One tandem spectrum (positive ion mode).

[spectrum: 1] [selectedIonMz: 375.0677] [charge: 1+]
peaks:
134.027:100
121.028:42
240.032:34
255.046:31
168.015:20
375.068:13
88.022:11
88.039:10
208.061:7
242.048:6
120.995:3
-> Ion C14H19N2O6S2+, likely [M+H]+ of C14H18N2O6S2; structure open. Observed at 118 s.
Annotated peaks: 88.022 C3H6NS+ | 88.039 C3H6NO2+ | 121.028 C7H5O2+ | 134.027 C4H8NO2S+ | 168.015 C4H10NO2S2+ | 208.061 C10H10NO4+ | 240.032 C10H10NO4S+ | 242.048 C10H12NO4S+ | 255.046 C7H15N2O4S2+ | 375.068 C14H19N2O6S2+ precursor

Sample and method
Source: Pseudomonas
MS platform: Q Exactive
Preparation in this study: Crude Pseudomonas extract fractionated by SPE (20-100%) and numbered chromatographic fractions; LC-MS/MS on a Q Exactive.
Fraction: 1
Data set: Fractions Pseudomonas
Keywords: Bioactivity guided fractionation
